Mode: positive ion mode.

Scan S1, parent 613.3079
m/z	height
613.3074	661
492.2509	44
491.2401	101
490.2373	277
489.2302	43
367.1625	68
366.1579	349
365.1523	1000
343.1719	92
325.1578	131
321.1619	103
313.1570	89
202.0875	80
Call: Not annotated. tR 4.1 min.

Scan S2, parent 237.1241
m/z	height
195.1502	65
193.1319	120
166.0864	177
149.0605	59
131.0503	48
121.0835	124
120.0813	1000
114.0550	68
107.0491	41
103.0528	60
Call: C12H17N2O3+; most likely C12H16N2O3 as [M+H]+. No structure assigned. (p = 0.95). tR 0.9 min.
Possible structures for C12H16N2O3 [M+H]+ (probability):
- 2-(ethylcarbamoylamino)-3-phenylpropanoic acid, CCNC(=O)NC(Cc1ccccc1)C(=O)O (14%)
- Ala-phe, CC(N)C(=O)NC(Cc1ccccc1)C(=O)O (11%)
- beta-Ala-Phe, NCCC(=O)NC(Cc1ccccc1)C(=O)O (5%)
- not listed (70%)
Peak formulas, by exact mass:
- 107.0491: C7H7O+
- 114.0550: C5H8NO2+
- 120.0813: C8H10N+
- 131.0503: C9H7O+
- 149.0605: C9H9O2+
- 166.0864: C9H12NO2+

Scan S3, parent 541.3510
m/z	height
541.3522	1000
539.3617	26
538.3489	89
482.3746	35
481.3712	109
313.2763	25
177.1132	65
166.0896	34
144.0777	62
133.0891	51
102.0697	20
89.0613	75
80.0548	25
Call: No confident match or formula. tR 7.3 min.

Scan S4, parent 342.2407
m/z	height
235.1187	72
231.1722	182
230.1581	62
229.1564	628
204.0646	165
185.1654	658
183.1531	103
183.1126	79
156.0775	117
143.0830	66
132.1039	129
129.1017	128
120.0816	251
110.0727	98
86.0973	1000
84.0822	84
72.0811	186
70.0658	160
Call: C17H32N3O4+; most likely C17H31N3O4 as [M+H]+. No structure assigned. (p = 0.96). tR 3.1 min.
Peak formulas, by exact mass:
- 70.0658: C4H8N+
- 72.0811: C4H10N+
- 84.0822: C5H10N+
- 86.0973: C5H12N+
- 110.0727: C5H8N3+
- 120.0816: C8H10N+
- 129.1017: C6H13N2O+
- 132.1039: C6H14NO2+
- 143.0830: C6H11N2O2+
- 156.0775: C6H10N3O2+
- 183.1126: C9H15N2O2+
- 185.1654: C10H21N2O+
- 229.1564: C11H21N2O3+
- 231.1722: C11H23N2O3+

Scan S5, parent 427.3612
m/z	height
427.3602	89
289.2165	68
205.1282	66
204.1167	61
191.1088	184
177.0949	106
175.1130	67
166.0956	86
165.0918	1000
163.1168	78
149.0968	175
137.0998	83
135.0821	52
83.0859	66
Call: Composition C29H47O2+; not identified further. Likely class: Prenol lipids. (p = 0.94). tR 8.1 min.
Possible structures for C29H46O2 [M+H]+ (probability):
- CC(C)=CCCC(C)=CCCC(C)CCCC1(C)CCc2c(C)c(O)c(C)c(C)c2O1 (48%)
- not listed (52%)
Peak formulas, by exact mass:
- 83.0859: C6H11+
- 135.0821: C9H11O+
- 149.0968: C10H13O+
- 165.0918: C10H13O2+
- 175.1130: C12H15O+
- 191.1088: C12H15O2+
- 289.2165: C19H29O2+
- 427.3602: C29H47O2+ (precursor)

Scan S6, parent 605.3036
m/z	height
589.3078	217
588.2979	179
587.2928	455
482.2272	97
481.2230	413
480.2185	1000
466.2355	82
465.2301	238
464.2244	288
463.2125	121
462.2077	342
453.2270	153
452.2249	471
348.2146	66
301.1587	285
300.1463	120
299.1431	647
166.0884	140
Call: C33H41N4O7+; most likely C33H40N4O7 as [M+H]+. No structure assigned. (p = 0.96). tR 4.7 min.
Peak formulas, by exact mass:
- 166.0884: C9H12NO2+
- 299.1431: C22H19O+
- 301.1587: C22H21O+
- 348.2146: C15H30N3O6+
- 452.2249: C30H30NO3+
- 464.2244: C31H30NO3+
- 465.2301: C28H33O6+
- 587.2928: C33H39N4O6+

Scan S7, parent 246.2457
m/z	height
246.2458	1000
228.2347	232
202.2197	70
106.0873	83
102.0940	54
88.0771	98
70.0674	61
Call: Composition C14H32NO2+; not identified further. (p = 1.00). tR 4.5 min.
Peak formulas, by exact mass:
- 228.2347: C14H30NO+
- 246.2458: C14H32NO2+ (precursor)

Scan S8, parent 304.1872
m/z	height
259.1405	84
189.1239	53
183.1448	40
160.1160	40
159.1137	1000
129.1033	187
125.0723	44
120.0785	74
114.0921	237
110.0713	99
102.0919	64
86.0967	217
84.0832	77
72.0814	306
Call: C13H26N3O5+; most likely C13H25N3O5 as [M+H]+. No structure assigned. (p = 0.96). tR 0.8 min.
Possible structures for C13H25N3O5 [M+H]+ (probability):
- Ser-Val-Val, CC(C)C(NC(=O)C(NC(=O)C(N)CO)C(C)C)C(=O)O (49%)
- Val-Ser-Val, CC(C)C(N)C(=O)NC(CO)C(=O)NC(C(=O)O)C(C)C (5%)
- not listed (46%)
Peak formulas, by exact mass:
- 72.0814: C4H10N+
- 86.0967: C5H12N+
- 102.0919: C5H12NO+
- 110.0713: C5H8N3+
- 114.0921: C6H12NO+
- 125.0723: C6H9N2O+
- 129.1033: C6H13N2O+
- 159.1137: C7H15N2O2+
- 189.1239: C8H17N2O3+

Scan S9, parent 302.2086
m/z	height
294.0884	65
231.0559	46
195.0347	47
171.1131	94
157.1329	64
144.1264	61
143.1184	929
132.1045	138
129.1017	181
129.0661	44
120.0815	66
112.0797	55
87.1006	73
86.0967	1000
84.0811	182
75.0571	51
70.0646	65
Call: C14H28N3O4+; most likely C14H27N3O4 as [M+H]+. No structure assigned. (p = 0.96). tR 2.9 min.
Possible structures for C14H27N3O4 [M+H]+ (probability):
- Gly-Ile-Ile, CCC(C)C(NC(=O)C(NC(=O)CN)C(C)CC)C(=O)O (17%)
- Gly-Leu-Ile, CCC(C)C(NC(=O)C(CC(C)C)NC(=O)CN)C(=O)O (5%)
- Gly-Ile-Leu, CCC(C)C(NC(=O)CN)C(=O)NC(CC(C)C)C(=O)O (4%)
- not listed (74%)
Peak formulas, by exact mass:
- 70.0646: C4H8N+
- 84.0811: C5H10N+
- 86.0967: C5H12N+
- 120.0815: C8H10N+
- 129.0661: C5H9N2O2+
- 129.1017: C6H13N2O+
- 143.1184: C7H15N2O+
- 157.1329: C8H17N2O+
- 171.1131: C8H15N2O2+

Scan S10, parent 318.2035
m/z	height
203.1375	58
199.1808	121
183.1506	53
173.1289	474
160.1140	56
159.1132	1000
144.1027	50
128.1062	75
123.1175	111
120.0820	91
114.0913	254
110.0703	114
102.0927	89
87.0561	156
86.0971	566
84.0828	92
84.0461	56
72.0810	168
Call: C14H28N3O5+; most likely C14H27N3O5 as [M+H]+. No structure assigned. (p = 0.97). tR 2.2 min.
Possible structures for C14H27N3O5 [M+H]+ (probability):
- Ser-Val-Leu, CC(C)CC(NC(=O)C(NC(=O)C(N)CO)C(C)C)C(=O)O (14%)
- Ser-Val-Ile, CCC(C)C(NC(=O)C(NC(=O)C(N)CO)C(C)C)C(=O)O (7%)
- not listed (79%)
Peak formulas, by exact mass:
- 72.0810: C4H10N+
- 84.0461: C4H6NO+
- 86.0971: C5H12N+
- 87.0561: C3H7N2O+
- 102.0927: C5H12NO+
- 110.0703: C5H8N3+
- 114.0913: C6H12NO+
- 120.0820: C8H10N+
- 123.1175: C9H15+
- 128.1062: C7H14NO+
- 144.1027: C7H14NO2+
- 159.1132: C7H15N2O2+
- 173.1289: C8H17N2O2+
- 183.1506: C10H19N2O+
- 199.1808: C11H23N2O+

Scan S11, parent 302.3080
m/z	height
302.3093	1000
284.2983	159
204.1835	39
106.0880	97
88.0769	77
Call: Composition C18H40NO2+; not identified further. (p = 1.00). tR 5.8 min.
Peak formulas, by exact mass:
- 284.2983: C18H38NO+
- 302.3093: C18H40NO2+ (precursor)

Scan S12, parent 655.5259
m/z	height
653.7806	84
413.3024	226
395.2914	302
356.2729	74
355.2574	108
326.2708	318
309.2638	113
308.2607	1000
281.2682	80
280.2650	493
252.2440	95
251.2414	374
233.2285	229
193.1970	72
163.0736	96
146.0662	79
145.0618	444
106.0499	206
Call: C37H71N2O7+; most likely C37H70N2O7 as [M+H]+. No structure assigned. (p = 0.98). tR 10.0 min.
Possible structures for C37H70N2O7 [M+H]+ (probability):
- CC(C)CCCCCCCCCCCC(=O)OC(CCCCCCCCCCCC(C)C)CC(=O)NCC(=O)NC(CO)C(=O)O (49%)
- NAGlySer 15:0/17:0, CCCCCCCCCCCCCCC(=O)OC(CCCCCCCC)CCCCCCCC(=O)NCC(=O)NC(CO)C(=O)O (5%)
- not listed (46%)
Peak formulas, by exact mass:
- 106.0499: C3H8NO3+
- 145.0618: C5H9N2O3+
- 193.1970: C14H25+
- 233.2285: C17H29+
- 280.2650: C18H34NO+
- 308.2607: C19H34NO2+
- 326.2708: C19H36NO3+
- 395.2914: C22H39N2O4+
- 413.3024: C22H41N2O5+

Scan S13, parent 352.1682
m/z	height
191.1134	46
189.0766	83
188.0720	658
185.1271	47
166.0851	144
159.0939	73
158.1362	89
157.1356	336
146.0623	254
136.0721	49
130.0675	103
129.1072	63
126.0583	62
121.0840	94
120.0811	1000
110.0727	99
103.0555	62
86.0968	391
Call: Level 3: C20H21N3O3 | [M+H]+ | H-phe-trp-oh or isomer | NC(Cc1ccccc1)C(=O)NC(Cc1c[nH]c2ccccc12)C(=O)O. tR 3.3 min.
Peak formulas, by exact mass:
- 86.0968: C5H12N+
- 103.0555: C8H7+
- 110.0727: C5H8N3+
- 120.0811: C8H10N+
- 188.0720: C11H10NO2+

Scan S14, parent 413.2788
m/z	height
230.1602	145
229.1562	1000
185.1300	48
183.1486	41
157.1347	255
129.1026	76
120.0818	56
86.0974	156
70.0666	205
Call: C20H37N4O5+; most likely C20H36N4O5 as [M+H]+. No structure assigned. Likely class: Polypeptides. (p = 0.97). tR 3.3 min.
Peak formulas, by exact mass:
- 70.0666: C4H8N+
- 86.0974: C5H12N+
- 120.0818: C8H10N+
- 129.1026: C6H13N2O+
- 157.1347: C8H17N2O+
- 183.1486: C10H19N2O+
- 185.1300: C9H17N2O2+
- 229.1562: C11H21N2O3+

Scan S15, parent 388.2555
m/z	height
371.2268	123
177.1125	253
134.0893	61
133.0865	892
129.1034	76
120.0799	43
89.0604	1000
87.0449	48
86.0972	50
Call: Best structure, with high confidence: Octaethylene glycol, OCCOCCOCCOCCOCCOCCOCCOCCO (C16H34O9, [M+NH4]+). (p = 0.92). tR 2.8 min.
Possible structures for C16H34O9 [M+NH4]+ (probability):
- Octaethylene glycol, OCCOCCOCCOCCOCCOCCOCCOCCO (92%)
- not listed (8%)
Peak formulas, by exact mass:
- 87.0449: C4H7O2+
- 89.0604: C4H9O2+
- 133.0865: C6H13O3+
- 177.1125: C8H17O4+
- 371.2268: C16H35O9+

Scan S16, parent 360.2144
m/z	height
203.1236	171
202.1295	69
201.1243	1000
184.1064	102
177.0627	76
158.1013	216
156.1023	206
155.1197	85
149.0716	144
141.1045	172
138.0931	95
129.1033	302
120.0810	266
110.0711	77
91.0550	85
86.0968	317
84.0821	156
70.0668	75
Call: C16H30N3O6+; most likely C16H29N3O6 as [M+H]+. No structure assigned. (p = 0.95). tR 3.0 min.
Peak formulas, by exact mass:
- 70.0668: C4H8N+
- 84.0821: C5H10N+
- 86.0968: C5H12N+
- 91.0550: C7H7+
- 110.0711: C5H8N3+
- 120.0810: C8H10N+
- 129.1033: C6H13N2O+
- 138.0931: C8H12NO+
- 149.0716: C8H9N2O+
- 155.1197: C8H15N2O+
- 156.1023: C8H14NO2+
- 201.1243: C9H17N2O3+

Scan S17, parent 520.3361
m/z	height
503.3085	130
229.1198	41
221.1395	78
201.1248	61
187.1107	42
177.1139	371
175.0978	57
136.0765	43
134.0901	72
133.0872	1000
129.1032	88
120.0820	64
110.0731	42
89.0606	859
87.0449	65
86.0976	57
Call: Composition C22H50NO12+; not identified further. (p = 0.98). tR 3.2 min.
Peak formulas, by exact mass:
- 87.0449: C4H7O2+
- 89.0606: C4H9O2+
- 133.0872: C6H13O3+
- 175.0978: C8H15O4+
- 177.1139: C8H17O4+
- 221.1395: C10H21O5+
- 503.3085: C22H47O12+

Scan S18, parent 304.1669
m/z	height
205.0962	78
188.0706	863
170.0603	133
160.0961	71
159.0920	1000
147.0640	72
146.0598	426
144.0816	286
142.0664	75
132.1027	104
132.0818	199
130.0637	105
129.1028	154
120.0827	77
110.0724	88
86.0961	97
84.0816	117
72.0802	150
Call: C16H22N3O3+; most likely C16H21N3O3 as [M+H]+. No structure assigned. (p = 0.94). tR 2.5 min.
Possible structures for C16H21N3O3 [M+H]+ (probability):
- Val-trp, CC(C)C(N)C(=O)NC(Cc1c[nH]c2ccccc12)C(=O)O (30%)
- 2-(2-aminopentanoylamino)-3-(1H-indol-3-yl)propanoic acid, CCCC(N)C(=O)NC(Cc1c[nH]c2ccccc12)C(=O)O (7%)
- tryptophylvaline, CC(C)C(NC(=O)C(N)Cc1c[nH]c2ccccc12)C(=O)O (4%)
- not listed (59%)
Peak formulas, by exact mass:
- 72.0802: C4H10N+
- 84.0816: C5H10N+
- 86.0961: C5H12N+
- 110.0724: C5H8N3+
- 120.0827: C8H10N+
- 129.1028: C6H13N2O+
- 132.0818: C9H10N+
- 132.1027: C6H14NO2+
- 142.0664: C10H8N+
- 144.0816: C10H10N+
- 146.0598: C9H8NO+
- 159.0920: C10H11N2+
- 170.0603: C11H8NO+
- 188.0706: C11H10NO2+
- 205.0962: C11H13N2O2+

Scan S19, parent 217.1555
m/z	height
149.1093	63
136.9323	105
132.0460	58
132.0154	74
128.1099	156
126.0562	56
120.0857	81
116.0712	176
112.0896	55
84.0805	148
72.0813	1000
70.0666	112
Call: C10H21N2O3+; most likely C10H20N2O3 as [M+H]+. No structure assigned. Likely class: Carboxylic acids and derivatives. (p = 0.93). tR 0.4 min.
Possible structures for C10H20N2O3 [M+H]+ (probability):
- Valylvaline, CC(C)C(N)C(=O)NC(C(=O)O)C(C)C (16%)
- not listed (84%)
Peak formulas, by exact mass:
- 70.0666: C4H8N+
- 72.0813: C4H10N+
- 84.0805: C5H10N+
- 116.0712: C5H10NO2+
- 149.1093: C9H13N2+

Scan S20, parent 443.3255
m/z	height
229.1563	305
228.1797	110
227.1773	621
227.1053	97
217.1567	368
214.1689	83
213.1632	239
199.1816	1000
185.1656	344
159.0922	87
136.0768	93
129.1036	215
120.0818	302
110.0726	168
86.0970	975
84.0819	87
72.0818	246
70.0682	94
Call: C22H43N4O5+; most likely C22H42N4O5 as [M+H]+. No structure assigned. (p = 0.95). tR 3.4 min.
Possible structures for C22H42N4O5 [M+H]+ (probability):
- CCC(C)C(N)C(=O)NC(C(=O)NC(C(=O)NC(C(=O)O)C(C)C)C(C)C)C(C)CC (20%)
- CCC(C)C(NC(=O)C(N)CC(C)C)C(=O)NC(C(=O)NC(C(=O)O)C(C)C)C(C)C (in silico) (7%)
- CCC(C)C(N)C(=O)NC(CC(C)C)C(=O)NC(C(=O)NC(C(=O)O)C(C)C)C(C)C (in silico) (4%)
- not listed (69%)
Peak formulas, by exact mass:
- 72.0818: C4H10N+
- 84.0819: C5H10N+
- 86.0970: C5H12N+
- 110.0726: C5H8N3+
- 120.0818: C8H10N+
- 129.1036: C6H13N2O+
- 136.0768: C8H10NO+
- 159.0922: C10H11N2+
- 185.1656: C10H21N2O+
- 199.1816: C11H23N2O+
- 213.1632: C16H21+
- 217.1567: C10H21N2O3+
- 227.1053: C10H15N2O4+
- 227.1773: C12H23N2O2+
- 229.1563: C11H21N2O3+

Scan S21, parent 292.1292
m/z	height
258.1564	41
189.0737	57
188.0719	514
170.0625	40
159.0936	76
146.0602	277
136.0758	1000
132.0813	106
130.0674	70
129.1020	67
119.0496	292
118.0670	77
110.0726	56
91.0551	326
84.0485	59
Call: Composition C14H18N3O4+; not identified further. (p = 0.99). tR 1.4 min.
Possible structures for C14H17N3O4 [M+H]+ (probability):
- NC(CO)C(=O)NC(Cc1c[nH]c2ccccc12)C(=O)O (30%)
- Trp-Ser, NC(Cc1c[nH]c2ccccc12)C(=O)NC(CO)C(=O)O (3%)
- not listed (67%)
Peak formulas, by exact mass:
- 91.0551: C7H7+
- 110.0726: C5H8N3+
- 118.0670: C8H8N+
- 119.0496: C8H7O+
- 129.1020: C6H13N2O+
- 132.0813: C9H10N+
- 136.0758: C8H10NO+
- 146.0602: C9H8NO+
- 159.0936: C10H11N2+
- 188.0719: C11H10NO2+

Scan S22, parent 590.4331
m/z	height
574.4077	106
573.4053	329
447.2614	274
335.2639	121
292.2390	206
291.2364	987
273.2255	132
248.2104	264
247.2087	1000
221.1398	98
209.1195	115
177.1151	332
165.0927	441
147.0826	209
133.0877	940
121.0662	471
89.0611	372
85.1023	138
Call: Composition C31H60NO9+; not identified further. Likely class: Benzene and substituted derivatives. (p = 1.00). tR 7.0 min.
Peak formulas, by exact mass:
- 85.1023: C6H13+
- 121.0662: C8H9O+
- 165.0927: C10H13O2+
- 209.1195: C12H17O3+
- 247.2087: C17H27O+
- 447.2614: C22H39O9+
- 573.4053: C31H57O9+

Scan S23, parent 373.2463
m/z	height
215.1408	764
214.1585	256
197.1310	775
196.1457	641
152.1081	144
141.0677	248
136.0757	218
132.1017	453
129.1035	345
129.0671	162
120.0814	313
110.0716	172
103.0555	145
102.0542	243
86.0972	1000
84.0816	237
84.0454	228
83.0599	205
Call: C17H33N4O5+; most likely C17H32N4O5 as [M+H]+. No structure assigned. (p = 0.97). tR 2.9 min.
Peak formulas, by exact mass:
- 83.0599: C4H7N2+
- 84.0454: C4H6NO+
- 84.0816: C5H10N+
- 86.0972: C5H12N+
- 103.0555: C8H7+
- 110.0716: C5H8N3+
- 120.0814: C8H10N+
- 129.0671: C5H9N2O2+
- 129.1035: C6H13N2O+
- 132.1017: C6H14NO2+
- 136.0757: C8H10NO+
- 141.0677: C6H9N2O2+
- 152.1081: C9H14NO+
- 196.1457: C10H18N3O+
- 214.1585: C15H20N+
- 215.1408: C10H19N2O3+

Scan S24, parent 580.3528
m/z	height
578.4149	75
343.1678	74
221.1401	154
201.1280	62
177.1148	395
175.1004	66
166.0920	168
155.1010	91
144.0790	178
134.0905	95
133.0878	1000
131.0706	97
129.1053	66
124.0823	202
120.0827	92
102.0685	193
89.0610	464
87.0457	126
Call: Composition C24H54NO14+; not identified further. Likely class: Organooxygen compounds. (p = 0.92). tR 4.1 min.
Peak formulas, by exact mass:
- 87.0457: C4H7O2+
- 89.0610: C4H9O2+
- 131.0706: C6H11O3+
- 133.0878: C6H13O3+
- 201.1280: C14H17O+
- 221.1401: C10H21O5+

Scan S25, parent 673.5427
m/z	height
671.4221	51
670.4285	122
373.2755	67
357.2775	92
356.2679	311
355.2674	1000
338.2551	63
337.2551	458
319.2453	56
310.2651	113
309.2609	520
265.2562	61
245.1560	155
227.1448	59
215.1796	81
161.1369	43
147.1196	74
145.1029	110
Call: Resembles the [M+H]+ spectrum of *OC1CCC2(C)C(C1)CC(O)C1C2CC(O)C2(C)C(C(C)CCC(=O)O)CCC12 with * = one 12:1 acyl chain (m/z 589.4463); the precursor differs by +C6H12. (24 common, 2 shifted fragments) Likely C42H72O6, observed as [M+H]+. The link is tentative. tR 9.3 min.
Peak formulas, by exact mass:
- 145.1029: C11H13+
- 215.1796: C16H23+
- 227.1448: C16H19O+
- 245.1560: C16H21O2+
- 309.2609: C23H33+
- 319.2453: C24H31+
- 337.2551: C24H33O+
- 355.2674: C24H35O2+
- 357.2775: C24H37O2+
- 373.2755: C24H37O3+

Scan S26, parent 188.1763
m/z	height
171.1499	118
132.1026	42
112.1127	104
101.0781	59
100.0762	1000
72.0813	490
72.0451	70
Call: Putatively N1-Acetylspermidine (C9H21N3O, [M+H]+): CC(=O)NCCCNCCCCN. tR 0.3 min.
Peak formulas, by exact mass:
- 72.0451: C3H6NO+
- 72.0813: C4H10N+
- 100.0762: C5H10NO+
- 112.1127: C7H14N+
- 171.1499: C9H19N2O+

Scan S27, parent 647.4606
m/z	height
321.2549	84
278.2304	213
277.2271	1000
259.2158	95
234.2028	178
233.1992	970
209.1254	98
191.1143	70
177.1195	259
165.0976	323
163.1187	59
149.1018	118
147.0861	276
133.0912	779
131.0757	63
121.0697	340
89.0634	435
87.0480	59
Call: Unassigned. tR 6.6 min.

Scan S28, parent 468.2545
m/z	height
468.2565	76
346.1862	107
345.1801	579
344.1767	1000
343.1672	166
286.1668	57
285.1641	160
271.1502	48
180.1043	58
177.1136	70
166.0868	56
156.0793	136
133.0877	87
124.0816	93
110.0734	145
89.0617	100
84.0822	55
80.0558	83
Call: Composition C31H34NO3+; not identified further. Possibly formed in the source. (p = 0.92). tR 3.9 min.
Peak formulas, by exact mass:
- 84.0822: C5H10N+
- 166.0868: C9H12NO2+
- 271.1502: C21H19+
- 285.1641: C22H21+
- 468.2565: C31H34NO3+ (precursor)

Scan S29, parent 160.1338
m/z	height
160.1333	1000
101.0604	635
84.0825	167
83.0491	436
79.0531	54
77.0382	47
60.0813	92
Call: Composition C8H18NO2+; not identified further. (p = 1.00). tR 0.3 min.
Peak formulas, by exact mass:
- 60.0813: C3H10N+
- 77.0382: C6H5+
- 83.0491: C5H7O+
- 84.0825: C5H10N+
- 101.0604: C5H9O2+
- 160.1333: C8H18NO2+ (precursor)

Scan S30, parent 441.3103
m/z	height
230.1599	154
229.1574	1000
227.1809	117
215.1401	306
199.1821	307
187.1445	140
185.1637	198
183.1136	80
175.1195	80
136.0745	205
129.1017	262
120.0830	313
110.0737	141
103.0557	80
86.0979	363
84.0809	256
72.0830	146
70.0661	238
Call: C22H41N4O5+; most likely C22H40N4O5 as [M+H]+. No structure assigned. (p = 0.90). tR 3.3 min.
Peak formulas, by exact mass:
- 70.0661: C4H8N+
- 84.0809: C5H10N+
- 86.0979: C5H12N+
- 103.0557: C8H7+
- 129.1017: C6H13N2O+
- 175.1195: C6H15N4O2+
- 183.1136: C9H15N2O2+
- 187.1445: C9H19N2O2+
- 199.1821: C11H23N2O+
- 215.1401: C10H19N2O3+
- 227.1809: C17H23+
- 229.1574: C11H21N2O3+

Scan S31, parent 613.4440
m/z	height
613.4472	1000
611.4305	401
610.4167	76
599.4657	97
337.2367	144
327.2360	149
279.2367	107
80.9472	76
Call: No confident match or formula. tR 8.4 min.

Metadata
Sample origin: Homo sapiens
MS platform: maXis
Preparation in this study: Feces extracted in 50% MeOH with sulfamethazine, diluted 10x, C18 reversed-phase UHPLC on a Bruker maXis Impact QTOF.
Method: C18 RP-UHPLC, Bruker maXis Impact
Treatment: with buffer
Material: feces
Clinical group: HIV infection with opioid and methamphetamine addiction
Extract: 50% methanol
Title: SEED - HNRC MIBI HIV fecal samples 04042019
